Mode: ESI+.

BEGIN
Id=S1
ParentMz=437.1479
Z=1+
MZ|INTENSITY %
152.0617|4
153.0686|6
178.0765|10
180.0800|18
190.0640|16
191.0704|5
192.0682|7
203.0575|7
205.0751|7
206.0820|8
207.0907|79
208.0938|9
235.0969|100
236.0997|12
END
Losartan carboxylic acid, C22H21ClN6O2, [M+H]+, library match (level 2). SMILES CCCCc1nc(Cl)c(C(=O)O)n1Cc1ccc(-c2ccccc2-c2nn[nH]n2)cc1. RT 3.4 min.
Peaks: 153.0686 C12H9+; 180.0800 C13H10N+; 190.0640 C14H8N+; 203.0575 C8H12ClN2O2+; 205.0751 C14H9N2+; 207.0907 C14H11N2+; 235.0969 C14H11N4+

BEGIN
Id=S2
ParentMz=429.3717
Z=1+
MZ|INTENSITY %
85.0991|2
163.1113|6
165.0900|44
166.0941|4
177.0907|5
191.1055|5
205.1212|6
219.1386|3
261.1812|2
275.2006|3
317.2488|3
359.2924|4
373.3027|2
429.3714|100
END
Ion formula C29H49O2+; adduct and structure open. RT 8.7 min.
Chance of each structure for C29H48O2 [M+H]+: Cc1c(C)c2c(c(C)c1O)CCC(C)(C=CCC(C)CCCC(C)CCCC(C)C)O2: 0.26; something else: 0.74
Peaks: 163.1113 C11H15O+; 165.0900 C10H13O2+; 177.0907 C11H13O2+; 191.1055 C12H15O2+; 205.1212 C13H17O2+; 275.2006 C18H27O2+ loss of C11H22; 359.2924 C24H39O2+ loss of C5H10; 429.3714 precursor

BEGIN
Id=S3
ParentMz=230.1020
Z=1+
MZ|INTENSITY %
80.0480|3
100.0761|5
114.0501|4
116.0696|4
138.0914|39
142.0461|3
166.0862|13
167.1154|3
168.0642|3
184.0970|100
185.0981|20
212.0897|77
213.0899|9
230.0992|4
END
Likely formula C10H15NO5 ([M+H]+, ion C10H16NO5+). Likely class: Carboxylic acids and derivatives. RT 0.8 min.
Peaks: 100.0761 C5H10NO+ loss of C5H6O4; 138.0914 C8H12NO+ loss of C2H4O4; 166.0862 C9H12NO2+ loss of CH2O2 + H2O; 184.0970 C9H14NO3+ loss of CH2O2; 212.0897 C10H14NO4+ loss of H2O; 230.0992 precursor

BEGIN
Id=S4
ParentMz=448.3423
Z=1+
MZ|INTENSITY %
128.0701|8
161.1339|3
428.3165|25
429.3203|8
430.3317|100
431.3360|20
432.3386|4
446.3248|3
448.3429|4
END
Ion formula C27H46NO4+; adduct and structure open. Likely class: Steroids and steroid derivatives. RT 2.9 min.
Peaks: 128.0701 C6H10NO2+; 430.3317 C27H44NO3+ loss of H2O; 448.3429 precursor

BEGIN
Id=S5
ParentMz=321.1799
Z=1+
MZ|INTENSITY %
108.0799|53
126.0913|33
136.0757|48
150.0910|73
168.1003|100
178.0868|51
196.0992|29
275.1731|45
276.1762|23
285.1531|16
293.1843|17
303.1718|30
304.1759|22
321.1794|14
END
Likely formula C17H24N2O4 ([M+H]+, ion C17H25N2O4+). RT 2.8 min.
Peaks: 108.0799 C7H10N+; 126.0913 C7H12NO+ loss of C10H13NO3; 136.0757 C8H10NO+ loss of C9H15NO3; 150.0910 C9H12NO+ loss of C8H13NO3; 168.1003 C9H14NO2+ loss of C8H11NO2; 275.1731 C16H23N2O2+ loss of CH2O2; 293.1843 C16H25N2O3+ loss of CO; 304.1759 C17H24N2O3+•; 321.1794 precursor

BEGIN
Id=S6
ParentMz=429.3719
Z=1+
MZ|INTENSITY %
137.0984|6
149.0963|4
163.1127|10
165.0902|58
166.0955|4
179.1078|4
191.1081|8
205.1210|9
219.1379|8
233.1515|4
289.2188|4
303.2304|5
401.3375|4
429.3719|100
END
Ion formula C29H49O2+; adduct and structure open. Likely class: Prenol lipids. RT 8.6 min.
Chance of each structure: Cc1c(C)c2c(c(C)c1O)C=CC(C)(CCCC(C)CCCC(C)CCCC(C)C)O2 as [M+H]+: 0.12; Tocopherylquinone, CC1=C(C)C(=O)C(CCC(C)(O)CCCC(C)CCCC(C)CCCC(C)C)=C(C)C1=O as [M+H-H2O]+: 0.09; Cc1c(C)c2c(c(C)c1O)CCC(C)(CCCC(C)CCCC(C)CCCC(C)(C)O)O2 as [M+H-H2O]+: 0.04; 13-hydroxy-alpha-tocopherol, Cc1c(C)c2c(c(C)c1O)CCC(C)(CCCC(C)CCCC(C)CCCC(C)CO)O2 as [M+H-H2O]+: 0.03; something else: 0.72
Peaks: 149.0963 C10H13O+; 165.0902 C10H13O2+; 205.1210 C13H17O2+; 219.1379 C14H19O2+; 233.1515 C15H21O2+ loss of C14H28; 303.2304 C20H31O2+ loss of C9H18; 401.3375 C27H45O2+ loss of C2H4; 429.3719 precursor

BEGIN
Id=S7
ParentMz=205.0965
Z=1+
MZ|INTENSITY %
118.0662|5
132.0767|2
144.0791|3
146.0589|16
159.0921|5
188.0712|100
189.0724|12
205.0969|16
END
Putatively Tryptophan (C11H12N2O2, [M+H]+): NC(Cc1c[nH]c2ccccc12)C(=O)O Alternative with the same formula: O=C(O)CNCc1c[nH]c2ccccc12. RT 0.9 min.
Peaks: 146.0589 C9H8NO+ loss of C2H5NO; 159.0921 C10H11N2+ loss of CH2O2; 205.0969 precursor

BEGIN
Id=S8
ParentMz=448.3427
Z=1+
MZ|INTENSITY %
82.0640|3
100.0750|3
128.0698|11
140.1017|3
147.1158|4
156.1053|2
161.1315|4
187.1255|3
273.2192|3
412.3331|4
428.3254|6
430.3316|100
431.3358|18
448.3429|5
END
Ion formula C27H46NO4+; adduct and structure open. Likely class: Steroids and steroid derivatives. RT 2.8 min.
Peaks: 128.0698 C6H10NO2+; 430.3316 C27H44NO3+ loss of H2O; 448.3429 precursor

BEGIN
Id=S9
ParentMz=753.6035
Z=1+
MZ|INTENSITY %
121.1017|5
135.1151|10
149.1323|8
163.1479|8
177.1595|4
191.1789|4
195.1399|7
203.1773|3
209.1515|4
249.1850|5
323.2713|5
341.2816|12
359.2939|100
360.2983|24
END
Ion formula C48H81O6+; adduct and structure open. Likely class: Steroids and steroid derivatives. RT 5.2 min.
Peaks: 121.1017 C9H13+; 149.1323 C11H17+; 163.1479 C12H19+; 249.1850 C16H25O2+; 323.2713 C24H35+; 341.2816 C24H37O+; 359.2939 C24H39O2+

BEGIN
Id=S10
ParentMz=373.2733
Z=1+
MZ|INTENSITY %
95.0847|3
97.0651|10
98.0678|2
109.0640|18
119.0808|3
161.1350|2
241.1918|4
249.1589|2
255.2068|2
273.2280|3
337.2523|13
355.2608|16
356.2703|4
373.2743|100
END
Ion formula C24H37O3+; adduct and structure open. Likely class: Steroids and steroid derivatives. RT 4.9 min.
Peaks: 95.0847 C7H11+; 97.0651 C6H9O+; 109.0640 C7H9O+; 337.2523 C24H33O+ loss of 2 H2O; 355.2608 C24H35O2+ loss of H2O; 356.2703 C24H36O2+•; 373.2743 precursor

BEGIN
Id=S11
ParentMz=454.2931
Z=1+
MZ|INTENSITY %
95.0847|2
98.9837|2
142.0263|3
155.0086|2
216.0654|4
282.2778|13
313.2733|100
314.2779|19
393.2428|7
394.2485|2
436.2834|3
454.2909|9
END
LPE 16:0, C21H44NO7P, [M+H]+; lysophosphatidylethanolamine by its class-specific fragments. RT 4.7 min.
Peaks: 282.2778 C18H36NO+ loss of C3H9O6P; 313.2733 C19H37O3+ loss of C2H8NO4P; 454.2909 precursor

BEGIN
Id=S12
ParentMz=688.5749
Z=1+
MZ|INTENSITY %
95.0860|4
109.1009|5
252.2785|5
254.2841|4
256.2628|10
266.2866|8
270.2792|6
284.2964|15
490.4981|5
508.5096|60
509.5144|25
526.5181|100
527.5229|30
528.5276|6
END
Likely formula C39H77NO8 ([M+H]+, ion C39H78NO8+). Likely class: Sphingolipids. RT 8.3 min.
Peaks: 95.0860 C7H11+; 109.1009 C8H13+; 254.2841 C17H36N+; 256.2628 C16H34NO+; 270.2792 C17H36NO+; 490.4981 C33H64NO+ loss of C6H14O7; 508.5096 C33H66NO2+ loss of C6H12O6; 526.5181 C33H68NO3+ loss of C6H10O5

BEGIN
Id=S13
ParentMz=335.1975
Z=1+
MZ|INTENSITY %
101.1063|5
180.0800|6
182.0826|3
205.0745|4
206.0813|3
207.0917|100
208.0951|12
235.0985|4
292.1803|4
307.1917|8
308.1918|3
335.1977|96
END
Likely formula C19H22N6 ([M+H]+, ion C19H23N6+). Likely class: Benzene and substituted derivatives. RT 2.8 min.
Chance of each structure for C19H22N6 [M+H]+: CCCCC(N)=NCc1ccc(-c2ccccc2-c2nn[nH]n2)cc1: 0.29; CN1CCN(Cc2ccc(-c3ccccc3-c3nn[nH]n3)cc2)CC1: 0.17; something else: 0.54
Peaks: 101.1063 C5H13N2+; 180.0800 C13H10N+ loss of C6H13N5; 205.0745 C14H9N2+ loss of C5H14N4; 207.0917 C14H11N2+ loss of C5H12N4; 335.1977 precursor

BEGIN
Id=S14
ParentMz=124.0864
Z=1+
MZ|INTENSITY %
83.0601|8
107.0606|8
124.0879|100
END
Ion formula C6H10N3+; adduct and structure open. RT 8.8 min.
Peaks: 83.0601 C4H7N2+ loss of C2H3N; 107.0606 C6H7N2+ loss of NH3; 124.0879 precursor

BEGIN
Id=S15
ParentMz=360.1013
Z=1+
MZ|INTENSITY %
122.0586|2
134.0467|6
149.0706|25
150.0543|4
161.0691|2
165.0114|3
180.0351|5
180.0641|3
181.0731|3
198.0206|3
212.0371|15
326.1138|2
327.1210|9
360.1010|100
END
[M+H]+ of C17H17N3O4S. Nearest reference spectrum Omeprazole sulfide 5-carboxylic acid, COc1ccc2[nH]c(SCc3ncc(C(=O)O)c(OC)c3C)nc2c1; the fit is partial, so an isomer is as likely. RT 2.5 min.
Peaks: 122.0586 C7H8NO+; 134.0467 C7H6N2O+•; 149.0706 C8H9N2O+; 150.0543 C8H8NO2+; 165.0114 C7H5N2OS+ loss of C10H13NO3; 180.0351 C8H8N2OS+•; 180.0641 C9H10NO3+ loss of C8H8N2OS; 181.0731 C9H11NO3+•; 212.0371 C9H10NO3S+ loss of C8H8N2O; 326.1138 C17H16N3O4+ loss of H2S; 327.1210 C17H17N3O4+•; 360.1010 precursor

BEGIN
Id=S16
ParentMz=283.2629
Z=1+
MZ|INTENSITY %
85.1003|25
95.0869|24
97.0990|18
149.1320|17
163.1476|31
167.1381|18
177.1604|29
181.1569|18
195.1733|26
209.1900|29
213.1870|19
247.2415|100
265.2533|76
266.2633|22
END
Ion formula C18H35O2+; adduct and structure open. RT 5.5 min.
Peaks: 85.1003 C6H13+ loss of C12H22O2; 149.1320 C11H17+ loss of C7H18O2; 181.1569 C12H21O+ loss of C6H14O; 195.1733 C13H23O+ loss of C5H12O; 209.1900 C14H25O+ loss of C4H10O; 247.2415 C18H31+ loss of 2 H2O; 265.2533 C18H33O+ loss of H2O

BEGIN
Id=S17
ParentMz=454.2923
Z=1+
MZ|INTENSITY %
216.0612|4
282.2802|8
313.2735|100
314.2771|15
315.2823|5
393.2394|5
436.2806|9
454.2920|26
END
Lipid: LPE 16:0 (C21H44NO7P, [M+H]+). RT 4.7 min.
Peaks: 216.0612 C5H15NO6P+; 313.2735 C19H37O3+ loss of C2H8NO4P; 393.2394 C19H38O6P+ loss of C2H7NO; 436.2806 C21H43NO6P+ loss of H2O; 454.2920 precursor

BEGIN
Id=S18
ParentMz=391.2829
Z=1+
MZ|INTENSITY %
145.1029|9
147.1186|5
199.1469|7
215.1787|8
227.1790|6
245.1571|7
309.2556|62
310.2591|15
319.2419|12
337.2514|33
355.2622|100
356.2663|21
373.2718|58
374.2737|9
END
Tentative: 12-Ketolithocholic acid (C24H38O4, [M+H]+), O=C1CC2C(CCC3CC(O)CCC32C)C2CCC(C(C)CCC(=O)O)C12C, or a close isomer. RT 3.9 min.
Peaks: 199.1469 C15H19+ loss of C9H20O4; 215.1787 C16H23+ loss of C8H16O4; 227.1790 C17H23+ loss of C7H16O4; 309.2556 C23H33+ loss of CH6O4; 319.2419 C24H31+ loss of H8O4; 337.2514 C24H33O+ loss of 3 H2O; 355.2622 C24H35O2+ loss of 2 H2O; 373.2718 C24H37O3+ loss of H2O

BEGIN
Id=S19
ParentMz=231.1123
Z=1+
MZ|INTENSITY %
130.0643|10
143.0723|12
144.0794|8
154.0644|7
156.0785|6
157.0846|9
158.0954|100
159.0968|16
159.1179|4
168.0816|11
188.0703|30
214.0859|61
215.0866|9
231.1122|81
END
Putatively Tetrahydroharman-3-carboxylic acid (C13H14N2O2, [M+H]+): CC1NC(C(=O)O)Cc2c1[nH]c1ccccc21. Belongs to Harmala alkaloids. RT 2.2 min.
Peaks: 130.0643 C9H8N+ indolylmethyl (quinolinium); 143.0723 C10H9N+•; 144.0794 C10H10N+ loss of C3H5NO2; 154.0644 C11H8N+ loss of C2H7NO2; 158.0954 C11H12N+ loss of C2H3NO2; 188.0703 C11H10NO2+ loss of C2H5N; 214.0859 C13H12NO2+ loss of NH3; 231.1122 precursor

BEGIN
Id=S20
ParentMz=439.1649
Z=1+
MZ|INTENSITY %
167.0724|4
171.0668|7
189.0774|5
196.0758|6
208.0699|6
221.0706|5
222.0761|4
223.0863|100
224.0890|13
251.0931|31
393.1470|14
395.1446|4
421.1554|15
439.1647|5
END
Likely formula C22H23ClN6O2 ([M+H]+, ion C22H24ClN6O2+). RT 3.0 min.
Peaks: 196.0758 C13H10NO+; 222.0761 C12H8N5+; 439.1647 precursor

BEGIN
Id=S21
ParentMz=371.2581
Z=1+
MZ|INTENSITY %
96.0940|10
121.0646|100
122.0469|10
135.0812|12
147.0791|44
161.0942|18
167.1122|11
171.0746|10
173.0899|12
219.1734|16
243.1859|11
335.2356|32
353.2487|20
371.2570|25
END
Ion formula C24H35O3+; adduct and structure open. RT 4.5 min.
Peaks: 121.0646 C8H9O+; 147.0791 C10H11O+; 219.1734 C15H23O+ loss of C9H12O2; 335.2356 C24H31O+ loss of 2 H2O; 371.2570 precursor

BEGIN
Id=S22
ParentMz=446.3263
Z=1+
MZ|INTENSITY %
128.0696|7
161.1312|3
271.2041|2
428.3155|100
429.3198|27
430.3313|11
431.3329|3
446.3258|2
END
Ion formula C27H44NO4+; adduct and structure open. Likely class: Steroids and steroid derivatives. RT 3.0 min.
Peaks: 128.0696 C6H10NO2+; 428.3155 C27H42NO3+ loss of H2O; 446.3258 precursor

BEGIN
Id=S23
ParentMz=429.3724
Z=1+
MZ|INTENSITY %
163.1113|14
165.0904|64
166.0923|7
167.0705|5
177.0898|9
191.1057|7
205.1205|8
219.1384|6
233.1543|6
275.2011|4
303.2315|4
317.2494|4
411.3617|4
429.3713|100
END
Ion formula C29H49O2+; adduct and structure open. Likely class: Prenol lipids. RT 8.8 min.
Peaks: 163.1113 C11H15O+; 165.0904 C10H13O2+; 177.0898 C11H13O2+; 191.1057 C12H15O2+; 205.1205 C13H17O2+; 219.1384 C14H19O2+; 233.1543 C15H21O2+ loss of C14H28; 275.2011 C18H27O2+ loss of C11H22; 303.2315 C20H31O2+ loss of C9H18; 411.3617 C29H47O+ loss of H2O; 429.3713 precursor

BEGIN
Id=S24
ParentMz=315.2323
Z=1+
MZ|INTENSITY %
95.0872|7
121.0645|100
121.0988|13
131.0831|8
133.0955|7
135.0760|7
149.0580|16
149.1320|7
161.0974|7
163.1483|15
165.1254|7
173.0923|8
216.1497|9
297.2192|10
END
Ion formula C21H31O2+; adduct and structure open. RT 3.7 min.
Chance of each structure for C21H30O2 [M+H]+: CCC1(O)CCC2C3CCC4=CC(=O)C=CC4(C)C3CCC21C: 0.24; 17beta-Hydroxy-7alpha,17-dimethylandrosta-1,4-dien-3-one, CC1CC2=CC(=O)C=CC2(C)C2CCC3(C)C(CCC3(C)O)C12: 0.19; COc1ccc2c(c1)CCC1C2CCC2(C)C(O)CC(C)(C)C12: 0.10; 3-Methoxy-19-nor-17alpha-pregna-1,3,5(10)-trien-17beta-ol, CCC1(O)CCC2C3CCc4cc(OC)ccc4C3CCC21C: 0.09; something else: 0.38
Peaks: 121.0645 C8H9O+ loss of C13H22O; 149.1320 C11H17+ loss of C10H14O2; 163.1483 C12H19+ loss of C9H12O2; 297.2192 C21H29O+ loss of H2O

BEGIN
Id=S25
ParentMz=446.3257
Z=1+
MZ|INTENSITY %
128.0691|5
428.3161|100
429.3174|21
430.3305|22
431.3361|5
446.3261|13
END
Ion formula C27H44NO4+; adduct and structure open. Likely class: Steroids and steroid derivatives. RT 2.9 min.
Peaks: 128.0691 C6H10NO2+; 428.3161 C27H42NO3+ loss of H2O; 446.3261 precursor

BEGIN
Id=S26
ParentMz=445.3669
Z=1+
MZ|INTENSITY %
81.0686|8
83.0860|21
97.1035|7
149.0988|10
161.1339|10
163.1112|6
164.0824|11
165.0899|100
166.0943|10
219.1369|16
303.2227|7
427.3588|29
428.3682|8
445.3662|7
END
Ion formula C29H49O3+; adduct and structure open. Likely class: Prenol lipids. RT 7.6 min.
Peaks: 81.0686 C6H9+; 83.0860 C6H11+; 163.1112 C11H15O+; 164.0824 C10H12O2+•; 165.0899 C10H13O2+; 219.1369 C14H19O2+; 445.3662 precursor

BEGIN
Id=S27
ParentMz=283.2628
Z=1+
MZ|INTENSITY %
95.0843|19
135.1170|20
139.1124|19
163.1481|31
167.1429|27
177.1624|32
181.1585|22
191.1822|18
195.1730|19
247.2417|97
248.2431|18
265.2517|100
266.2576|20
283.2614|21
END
Ion formula C18H35O2+; adduct and structure open. RT 5.4 min.
Peaks: 95.0843 C7H11+ loss of C11H24O2; 135.1170 C10H15+ loss of C8H20O2; 167.1429 C11H19O+ loss of C7H16O; 181.1585 C12H21O+ loss of C6H14O; 195.1730 C13H23O+ loss of C5H12O; 247.2417 C18H31+ loss of 2 H2O; 265.2517 C18H33O+ loss of H2O; 283.2614 precursor

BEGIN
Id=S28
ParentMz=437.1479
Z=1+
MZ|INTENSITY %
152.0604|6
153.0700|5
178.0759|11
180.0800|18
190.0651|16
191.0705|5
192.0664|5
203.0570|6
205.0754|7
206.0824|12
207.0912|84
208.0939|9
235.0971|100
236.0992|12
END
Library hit: Losartan carboxylic acid; C22H21ClN6O2; [M+H]+; CCCCc1nc(Cl)c(C(=O)O)n1Cc1ccc(-c2ccccc2-c2nn[nH]n2)cc1. Belongs to Benzenoids > Benzene and substituted derivatives. RT 3.4 min.
Peaks: 153.0700 C12H9+; 180.0800 C13H10N+; 190.0651 C14H8N+; 203.0570 C8H12ClN2O2+; 205.0754 C14H9N2+; 206.0824 C14H10N2+•; 207.0912 C14H11N2+; 235.0971 C14H11N4+

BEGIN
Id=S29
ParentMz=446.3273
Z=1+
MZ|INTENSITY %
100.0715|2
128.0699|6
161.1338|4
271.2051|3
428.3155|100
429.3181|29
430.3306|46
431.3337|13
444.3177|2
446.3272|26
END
Ion formula C27H44NO4+; adduct and structure open. Likely class: Steroids and steroid derivatives. RT 2.9 min.
Peaks: 128.0699 C6H10NO2+; 428.3155 C27H42NO3+ loss of H2O; 446.3272 precursor

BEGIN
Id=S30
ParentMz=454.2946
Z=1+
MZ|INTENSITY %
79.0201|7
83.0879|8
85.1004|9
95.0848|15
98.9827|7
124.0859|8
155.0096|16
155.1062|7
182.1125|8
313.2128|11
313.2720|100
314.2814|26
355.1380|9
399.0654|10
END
Level 3: LPE 16:0 | C21H44NO7P | [M+H]+. RT 4.6 min.
Peaks: 85.1004 C6H13+; 95.0848 C7H11+; 155.0096 C3H8O5P+; 155.1062 C9H15O2+; 313.2128 C14H34O5P+ loss of C7H11NO2; 313.2720 C19H37O3+ loss of C2H8NO4P

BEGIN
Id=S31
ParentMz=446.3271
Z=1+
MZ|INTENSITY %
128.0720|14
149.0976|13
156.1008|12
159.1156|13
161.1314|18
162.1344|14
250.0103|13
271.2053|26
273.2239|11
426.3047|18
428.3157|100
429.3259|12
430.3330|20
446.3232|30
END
Ion formula C27H44NO4+; adduct and structure open. RT 3.0 min.
Peaks: 156.1008 C8H14NO2+; 159.1156 C12H15+; 161.1314 C12H17+; 271.2053 C19H27O+ loss of C8H17NO3; 428.3157 C27H42NO3+ loss of H2O; 446.3232 precursor

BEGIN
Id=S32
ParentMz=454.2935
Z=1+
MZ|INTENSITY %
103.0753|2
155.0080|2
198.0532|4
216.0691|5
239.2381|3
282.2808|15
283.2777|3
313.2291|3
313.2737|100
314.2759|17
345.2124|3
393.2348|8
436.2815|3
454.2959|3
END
lysophosphatidylethanolamine; LPE 16:0; C21H44NO7P; [M+H]+. RT 4.7 min.
Peaks: 313.2737 C19H37O3+ loss of C2H8NO4P; 454.2959 precursor

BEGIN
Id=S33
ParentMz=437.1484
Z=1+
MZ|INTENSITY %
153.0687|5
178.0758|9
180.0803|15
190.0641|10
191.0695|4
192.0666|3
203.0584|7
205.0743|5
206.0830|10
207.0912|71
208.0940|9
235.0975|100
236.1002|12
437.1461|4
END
[M+H]+, C22H21ClN6O2, Clc1nc(CCCC)n(Cc2ccc(-c3ccccc3-c3nn[nH]n3)cc2)c1C(=O)O, Losartan carboxylic acid [level 2]. Belongs to Benzenoids / Benzene and substituted derivatives. RT 3.5 min.
Peaks: 153.0687 C12H9+; 180.0803 C13H10N+; 190.0641 C14H8N+; 207.0912 C14H11N2+; 437.1461 precursor

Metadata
Organism: Homo sapiens
Mass spectrometer: maXis
Study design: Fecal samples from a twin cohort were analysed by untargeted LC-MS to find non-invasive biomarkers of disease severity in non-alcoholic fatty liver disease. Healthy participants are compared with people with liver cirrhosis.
Clinical group: healthy
Extract: methanol-water (1:1)
Material: feces
Method: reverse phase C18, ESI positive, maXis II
Project: twin study
